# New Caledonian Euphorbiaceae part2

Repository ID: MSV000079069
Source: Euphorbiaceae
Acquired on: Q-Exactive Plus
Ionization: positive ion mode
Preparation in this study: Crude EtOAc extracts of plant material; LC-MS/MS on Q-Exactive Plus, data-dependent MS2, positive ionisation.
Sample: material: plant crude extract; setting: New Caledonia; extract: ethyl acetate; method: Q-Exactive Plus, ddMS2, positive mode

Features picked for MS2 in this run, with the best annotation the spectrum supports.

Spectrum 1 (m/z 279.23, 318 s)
over 50% | 57.0706 [C4H9+], 67.0549 [C5H7+], 81.0704 [C6H9+], 93.0703 [C7H9+], 95.0859 [C7H11+], 109.1015 [C8H13+]
10 to 50% | 55.0549 [C4H7+], 69.0705 [C5H9+], 79.0548 [C6H7+], 83.0860 [C6H11+], 94.0736, 107.0859 [C8H11+], 108.0892, 121.1014, 122.1047, 127.1119, 135.1169, 136.1201
Annotation?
C18H30O2, seen as [M+H]+: FA 18:3.

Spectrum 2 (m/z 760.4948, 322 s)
over 50% | 688.4366 [C33H59N7NaO7+ loss of C4H8O], 760.4944 [C37H67N7NaO8+ (precursor)]
10 to 50% | 660.4423, 689.4396, 732.5002 [C36H67N7NaO7+ loss of CO], 742.4824 [C37H65N7NaO7+ loss of H2O]
up to 10% | 433.3156, 479.3193, 492.3537, 546.3327, 547.3585, 575.3533, 577.4042, 618.3850, 619.4142 [C30H56N6NaO6+], 647.4149, 661.4419, 733.5007
Best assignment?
Formula C37H67N7O8, ion [M+Na]+. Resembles Ternatin (CCC(C)C1NC(=O)C(C(O)C(C)C)NC(=O)C(C)N(C)C(=O)C(C)N(C)C(=O)C(CC(C)C)NC(=O)C(CC(C)C)N(C)C(=O)C(C)N(C)C1=O) but not peak for peak; possibly an isomer.

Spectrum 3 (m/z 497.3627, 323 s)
over 50% | 81.0704 [C6H9+], 95.0859 [C7H11+], 105.0703 [C8H9+], 107.0859 [C8H11+], 109.1014 [C8H13+], 119.0857 [C9H11+], 121.1015, 133.1013, 145.1011 [C11H13+], 147.1169, 159.1169 [C12H15+], 187.1480 [C14H19+], 189.1637, 201.1637
10 to 50% | 131.0857 [C10H11+], 135.1170, 161.1325 [C12H17+], 173.1325 [C13H17+]
What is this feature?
[M+H-H2O]+ of 3-O-acetyl-11-hydroxy-beta-boswellic acid (C32H50O5); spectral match. CC(=O)OC1CCC2(C)C(CCC3(C)C2C(O)C=C2C4C(C)C(C)CCC4(C)CCC23C)C1(C)C(=O)O

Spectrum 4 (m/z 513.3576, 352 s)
over 50% | 95.0859 [C7H11+], 133.1013, 175.1482 [C13H19+], 189.1640 [C14H21+], 203.1434 [C14H19O+], 513.3601 [C32H49O5+ (precursor)]
10 to 50% | 63.9875, 81.0704 [C6H9+], 107.0858 [C8H11+], 109.1013 [C8H13+], 119.0857 [C9H11+], 121.1013, 135.1173, 145.1011 [C11H13+], 147.1168, 187.1480 [C14H19+], 201.1640 [C15H21+], 467.3538 [C31H47O3+ loss of CH2O2]
Annotation?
Best formula C32H48O5 as [M+H]+; not identified further.

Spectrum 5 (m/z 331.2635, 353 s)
over 50% | 163.1482 [C12H19+]
10 to 50% | 81.0704 [C6H9+], 95.0860 [C7H11+], 107.0859 [C8H11+], 109.1016 [C8H13+], 121.1015, 123.1171, 149.1326, 161.1326 [C12H17+], 175.1481 [C13H19+]
up to 10% | 67.0549, 93.0704 [C7H9+], 105.0704 [C8H9+], 119.0857 [C9H11+], 133.1013, 135.1171, 147.1170, 271.2426
Which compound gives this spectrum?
Level 3: C22H34O2 | [M+H]+ | FA 22:5 or isomer. Belongs to fatty acid.

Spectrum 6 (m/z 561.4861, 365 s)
over 50% | 67.0547, 81.0702 [C6H9+], 95.0857 [C7H11+], 109.1012 [C8H13+]
10 to 50% | 55.0549, 57.0705, 69.0704, 83.0859 [C6H11+], 93.0700 [C7H9+], 97.1014 [C7H13+], 107.0857 [C8H11+], 119.0854 [C9H11+], 121.1011, 123.1167, 133.1011, 135.1166, 137.1325 [C10H17+], 149.1323
Annotation?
[2M+H]+ of C18H32O2. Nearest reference: FA 18:2; the fit is partial.

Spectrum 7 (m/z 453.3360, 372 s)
over 50% | 81.0704 [C6H9+], 95.0860 [C7H11+], 107.0860 [C8H11+], 109.1016 [C8H13+], 119.0859 [C9H11+], 121.1015, 133.1013, 135.1171, 147.1169, 159.1169 [C12H15+], 175.1485 [C13H19+], 187.1486 [C14H19+], 189.1638 [C14H21+], 205.1587, 453.3364 [C30H45O3+ (precursor)]
10 to 50% | 105.0703 [C8H9+], 123.1171, 173.1329 [C13H17+]
Identity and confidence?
Neutral formula C30H46O4 ([M+H-H2O]+); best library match enoxolone, SMILES CC1(C(=O)O)CCC2(C)CCC3(C)C(=CC(=O)C4C5(C)CCC(O)C(C)(C)C5CCC43C)C2C1. Regioisomers cannot be ruled out by MS2. (Lipids and lipid-like molecules / Prenol lipids)

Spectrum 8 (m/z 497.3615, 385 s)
over 50% | 497.3647 [C32H49O4+ (precursor)]
10 to 50% | 81.0705 [C6H9+], 93.0705 [C7H9+], 95.0861 [C7H11+], 107.0860 [C8H11+], 109.1016 [C8H13+], 119.0860 [C9H11+], 121.1016, 133.1012, 135.1170, 145.1015 [C11H13+], 147.1169, 159.1173 [C12H15+], 161.1328 [C12H17+], 175.1489 [C13H19+], 189.1637, 201.1641, 203.1796
Identity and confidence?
Putatively 3-O-acetyl-11-hydroxy-beta-boswellic acid (C32H50O5, [M+H-H2O]+): CC(=O)OC1CCC2(C)C(CCC3(C)C2C(O)C=C2C4C(C)C(C)CCC4(C)CCC23C)C1(C)C(=O)O

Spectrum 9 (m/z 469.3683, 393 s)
over 50% | 81.0705 [C6H9+], 95.0861 [C7H11+], 137.1327
10 to 50% | 57.0707, 64.0275, 69.0705 [C5H9+], 107.0860 [C8H11+], 109.1016 [C8H13+], 119.0861 [C9H11+], 121.1016, 123.1172, 133.1014, 135.1168, 145.1013 [C11H13+], 149.1328, 159.1172 [C12H15+], 213.1636 [C16H21+], 229.1592
Best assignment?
[M+H]+ of C31H48O3. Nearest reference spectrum Dehydroeburicoic acid, C=C(CCC(C(=O)O)C1CCC2(C)C3=CCC4C(C)(CCC(O)C4(C)C)C3=CCC12C)C(C)C; the fit is partial, so an isomer is as likely. The spectrum does not separate it from methyl betulonate (C=C(C)C1CCC2(C(=O)OC)CCC3(C)C(CCC4C5(C)CCC(=O)C(C)(C)C5CCC43C)C12). Belongs to Lipids and lipid-like molecules > Steroids and steroid derivatives.

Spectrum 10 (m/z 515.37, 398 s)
over 50% | 95.0863 [C7H11+], 107.0862 [C8H11+], 109.1019 [C8H13+], 121.1018, 147.1173, 177.1643
10 to 50% | 81.0707 [C6H9+], 93.0706 [C7H9+], 119.0862 [C9H11+], 123.1177, 135.1173, 137.1330, 145.1018 [C11H13+], 149.1331, 185.1335 [C14H17+], 187.1489 [C14H19+], 189.1643 [C14H21+], 190.1678
What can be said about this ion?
Tentative: 3-O-Acetyl-16alpha-hydroxytrametenolic acid (C32H50O5, [M+H]+), CC(=O)OC1CCC2(C)C3=C(CCC2C1(C)C)C1(C)CC(O)C(C(CCC=C(C)C)C(=O)O)C1(C)CC3, or a close isomer. Compound class: Prenol lipids.

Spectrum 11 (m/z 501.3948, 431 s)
over 50% | 95.0861 [C7H11+], 135.1172, 189.1642 [C14H21+], 215.1799 [C16H23+], 373.2742
10 to 50% | 81.0706 [C6H9+], 107.0860 [C8H11+], 109.1017 [C8H13+], 119.0860 [C9H11+], 121.1016, 123.0808, 133.1016, 147.1171, 159.1171 [C12H15+], 161.1329 [C12H17+], 201.1642 [C15H21+], 203.1797 [C15H23+], 387.2903
Annotation?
Level 3: C32H52O4 | [M+H]+ | C12CCC3C(C4(C)CCC(C(C)(C)OC(C)=O)O4)CCC3(C)C1(C)CCC1C(C)(C)C(=O)CCC12C or isomer

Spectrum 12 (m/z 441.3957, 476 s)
over 50% | 57.0708 [C4H9+], 69.0707 [C5H9+], 71.0864 [C5H11+], 81.0706 [C6H9+], 83.0863 [C6H11+], 95.0862 [C7H11+], 97.1019 [C7H13+]
10 to 50% | 55.0551 [C4H7+], 57.0344 [C3H5O+], 67.0551 [C5H7+], 85.1019 [C6H13+], 93.0706 [C7H9+], 107.0862 [C8H11+], 109.1018 [C8H13+], 121.1017, 123.1173, 135.1172, 149.1329
Which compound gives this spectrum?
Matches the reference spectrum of MG 24:1: C27H52O4, ion [M+H]+. Class: monoacylglycerol.

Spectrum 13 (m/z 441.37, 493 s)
over 50% | 441.3646
10 to 50% | 95.0861 [C7H11+], 109.1016 [C8H13+], 121.1016, 135.1171, 177.1640 [C13H21+], 189.1640 [C14H21+], 191.1798 [C14H23+], 233.1904 [C16H25O+], 287.2372 [C20H31O+]
up to 10% | 64.0137, 81.0705 [C6H9+], 107.0861 [C8H11+], 123.1173, 137.1327 [C10H17+], 149.0966 [C10H13O+], 175.1483 [C13H19+], 215.1796 [C16H23+]
Identity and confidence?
[M+H]+, C30H48O2, C1CC2C(C)(C)C(O)CCC2(C)C2C(=O)C=C3C4C(C)C(C)CCC4(C)CCC3(C)C12C, 11-oxo-alpha-amyrin [level 2]

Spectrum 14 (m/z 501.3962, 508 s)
over 50% | 189.1638 [C14H21+], 219.1743 [C15H23O+]
10 to 50% | 81.0703 [C6H9+], 95.0859 [C7H11+], 107.0858 [C8H11+], 109.1014 [C8H13+], 119.0857 [C9H11+], 121.1015, 133.1013, 135.1170, 145.1013 [C11H13+], 147.1170, 161.1324 [C12H17+], 163.1481 [C12H19+], 191.1794, 201.1637 [C15H21+], 203.1801 [C15H23+], 215.1792 [C16H23+]
Which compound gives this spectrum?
[M+H]+ of C32H52O4; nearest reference CC(=O)OC(C)(C)C1CCC(C)(C2CCC3(C)C2CCC2C4(C)CCC(=O)C(C)(C)C4CCC23C)O1, or a close isomer. Belongs to Lipids and lipid-like molecules > Steroids and steroid derivatives.
